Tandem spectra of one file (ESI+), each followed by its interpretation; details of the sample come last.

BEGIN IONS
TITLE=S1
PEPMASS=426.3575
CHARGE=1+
81.0679 25
83.0859 28 C6H11+
85.0285 331 C4H5O2+
153.0386 34
153.1338 19
173.1330 18 C13H17+
176.1469 18
193.1667 20
195.1786 18
199.1380 22
219.1869 19
222.1660 29
254.1374 19
259.1124 21
265.2565 22
279.1317 25
281.1807 23
309.2850 19
329.9960 18
341.2059 19
343.1957 34
363.2042 18
367.2858 59 C22H39O4+
369.9735 22
389.2747 41
390.3151 20
408.2846 25
426.3605 999 C25H48NO4+ precursor
END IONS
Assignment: Composition C25H48NO4+; not identified further. Confidence 0.98. It comes off at 7.9 min.

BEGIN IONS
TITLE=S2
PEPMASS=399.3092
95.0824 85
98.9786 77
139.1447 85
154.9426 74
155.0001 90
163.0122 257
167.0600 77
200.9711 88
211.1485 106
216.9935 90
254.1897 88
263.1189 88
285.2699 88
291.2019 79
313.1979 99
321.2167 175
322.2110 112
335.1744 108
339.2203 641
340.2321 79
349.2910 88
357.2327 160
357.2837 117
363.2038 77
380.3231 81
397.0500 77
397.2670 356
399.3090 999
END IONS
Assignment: No confident match or formula. It comes off at 8.6 min.

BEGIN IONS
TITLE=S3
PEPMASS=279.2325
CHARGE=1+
81.0708 201 C6H9+
83.0848 16 C6H11+
95.0855 239 C7H11+
96.0874 24
97.1024 27
107.0881 17
109.1012 221 C8H13+
110.1047 21
111.1170 20 C8H15+
121.1015 21 C9H13+
123.1164 225 C9H15+
124.1184 27
133.1022 23 C10H13+
135.1179 23 C10H15+
137.1332 105 C10H17+
145.1029 16
147.1175 20 C11H15+
151.1495 39
165.1284 23 C11H17O+
179.1428 29 C12H19O+
187.1502 18
191.1406 26
195.1391 27 C12H19O2+
209.1553 40
223.1689 56 C14H23O2+
243.2108 38 C18H27+
261.2230 73 C18H29O+
279.2324 999 C18H31O2+ precursor
END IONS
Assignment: Composition C18H31O2+; not identified further. Confidence 1.00. It comes off at 9.0 min.

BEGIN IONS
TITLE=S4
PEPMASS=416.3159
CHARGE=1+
76.0395 281 C2H6NO2+
77.0402 32
85.0672 55
95.0863 53 C7H11+
119.0866 38 C9H11+
121.1021 54 C9H13+
147.1200 57
149.1344 38
173.1329 93 C13H17+
187.1477 43 C14H19+
189.1591 45
197.1403 33
201.1603 44
213.1633 41 C16H21+
215.1828 36
227.1780 33
255.2073 53
256.2199 48 C19H28+•
267.1857 48
271.2104 35
277.2118 36
280.1982 32
313.2084 38
323.2736 172 C24H35+
324.2711 58
341.2856 151 C24H37O+
342.2851 103
416.3174 999 C26H42NO3+ precursor
END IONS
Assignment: Composition C26H42NO3+; not identified further. Confidence 1.00. It comes off at 9.3 min.

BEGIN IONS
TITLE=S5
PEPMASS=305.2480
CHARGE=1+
81.0712 46
93.0709 56 C7H9+
95.0852 61 C7H11+
107.0865 27 C8H11+
119.0859 39 C9H11+
121.1013 81 C9H13+
133.1013 107 C10H13+
135.1163 75 C10H15+
137.1327 34 C10H17+
147.1167 41 C11H15+
149.0957 37 C10H13O+
151.1484 33 C11H19+
161.0990 39
161.1323 27 C12H17+
163.1485 51 C12H19+
165.1309 27
167.1064 28 C10H15O2+
175.1493 50 C13H19+
177.1633 31 C13H21+
181.1244 26
191.1798 30 C14H23+
193.1205 25
205.1965 23
207.1389 68 C13H19O2+
221.1551 70
235.1683 56
287.2388 151 C20H31O+
305.2492 999 C20H33O2+ precursor
END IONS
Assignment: Composition C20H33O2+; not identified further. Class: Fatty Acyls. Confidence 1.00. It comes off at 9.6 min.

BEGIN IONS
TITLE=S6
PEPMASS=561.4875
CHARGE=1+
83.0854 290 C6H11+
97.1010 350 C7H13+
104.1064 385
109.1004 158 C8H13+
111.1174 358 C8H15+
121.1032 171
135.1170 143 C10H15+
139.1135 121
139.1479 168 C10H19+
147.1157 145
153.1650 146 C11H21+
161.1320 168 C12H17+
163.1505 141
165.1299 140
175.1488 155 C13H19+
179.1440 227 C12H19O+
189.1630 147
193.1627 141
197.1556 145
221.2304 113
245.2259 672 C18H29+
263.2380 999 C18H31O+
264.2413 271
281.2498 135
543.4767 275 C36H63O3+
558.3895 131
559.3985 589
561.4865 686 C36H65O4+ precursor
END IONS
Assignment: Composition C36H65O4+; not identified further. Class: Fatty Acyls. Confidence 1.00. It comes off at 9.6 min.

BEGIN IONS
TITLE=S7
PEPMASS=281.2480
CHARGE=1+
81.0705 302 C6H9+
83.0856 644 C6H11+
95.0859 291 C7H11+
97.1013 795 C7H13+
105.0702 139 C8H9+
107.0864 183 C8H11+
109.1024 229
111.1169 336 C8H15+
121.1012 216 C9H13+
123.1170 167 C9H15+
125.1325 215 C9H17+
133.1016 216 C10H13+
135.1171 173 C10H15+
139.1116 147 C9H15O+
139.1490 165 C10H19+
147.1166 268 C11H15+
149.1330 184 C11H17+
151.1113 166 C10H15O+
161.1326 238
163.1483 132 C12H19+
165.1276 250 C11H17O+
175.1493 123
179.1434 195 C12H19O+
193.1611 186
245.2269 661 C18H29+
263.2376 999 C18H31O+
264.2429 226
281.2497 262 C18H33O2+ precursor
END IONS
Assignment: Composition C18H33O2+; not identified further. Class: Fatty Acyls. Confidence 1.00. It comes off at 9.7 min.

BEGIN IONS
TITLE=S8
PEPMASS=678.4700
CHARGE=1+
86.0963 30
124.9992 39
184.0736 999 C5H15NO4P+
185.0755 80
678.4722 400 C35H69NO9P+ precursor
END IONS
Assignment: Composition C35H69NO9P+; not identified further. Confidence 0.98. It comes off at 9.7 min.

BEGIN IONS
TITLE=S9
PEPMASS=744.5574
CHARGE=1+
86.0964 33
124.9988 64
184.0740 999 C5H15NO4P+
185.0765 64
742.5803 24
744.5639 215 C41H79NO8P+ precursor
END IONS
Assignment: Composition C41H79NO8P+; not identified further. Class: Glycerophospholipids. Confidence 1.00. It comes off at 9.7 min.

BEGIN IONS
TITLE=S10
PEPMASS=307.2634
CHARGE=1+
81.0706 384 C6H9+
95.0854 114 C7H11+
96.0895 147
97.1010 115 C7H13+
109.1009 475 C8H13+
121.1050 135
123.1174 160 C9H15+
125.1338 85
129.0758 68
131.0858 68 C10H11+
137.1312 87
149.1342 83
159.1193 73
163.1500 52
173.1322 56
176.9865 51
187.1509 63
191.1397 63
195.1417 92
201.1598 67
208.1861 50
219.1783 50
223.1715 64
225.1983 51
272.2367 55
289.2535 104 C20H33O+
305.2464 76
307.2654 999 C20H35O2+ precursor
END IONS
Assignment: Composition C20H35O2+; not identified further. Confidence 1.00. It comes off at 10.0 min.

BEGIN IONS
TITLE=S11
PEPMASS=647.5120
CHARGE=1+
125.0002 37
184.0740 999 C5H15NO4P+
185.0769 55
647.5122 275 C35H72N2O6P+ precursor
END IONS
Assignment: C35H72N2O6P+; most likely C35H71N2O6P as [M+H]+. No structure assigned. Class: Sphingolipids. Confidence 1.00. It comes off at 10.0 min.

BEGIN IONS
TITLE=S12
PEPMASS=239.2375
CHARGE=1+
81.0454 45
81.0702 543 C6H9+
82.0709 61
83.0854 448 C6H11+
84.0915 39
85.1016 996 C6H13+
86.1037 73
93.0691 41 C7H9+
95.0189 42
95.0859 999 C7H11+
96.0864 43
97.1016 39
99.1159 184
100.1204 44
109.1025 462
113.1328 95 C8H17+
114.1358 43
115.9711 41
123.1177 291 C9H15+
125.0957 54 C8H13O+
127.1065 42
137.1352 206
151.1454 64
165.1644 74 C12H21+
166.1592 44
185.8691 42
203.1257 64
239.2402 313 C16H31O+ precursor
END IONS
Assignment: Composition C16H31O+; not identified further. May be an in-source fragment. Confidence 1.00. It comes off at 10.1 min.

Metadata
Source: Homo sapiens
Acquired on: maXis 4G
Preparation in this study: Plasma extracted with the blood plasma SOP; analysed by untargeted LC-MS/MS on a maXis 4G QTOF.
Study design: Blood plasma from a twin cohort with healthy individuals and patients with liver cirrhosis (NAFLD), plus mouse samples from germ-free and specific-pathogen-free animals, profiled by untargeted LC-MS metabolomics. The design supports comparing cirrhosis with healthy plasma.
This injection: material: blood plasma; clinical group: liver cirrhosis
Study: Nobel twin study blood plasma
Repository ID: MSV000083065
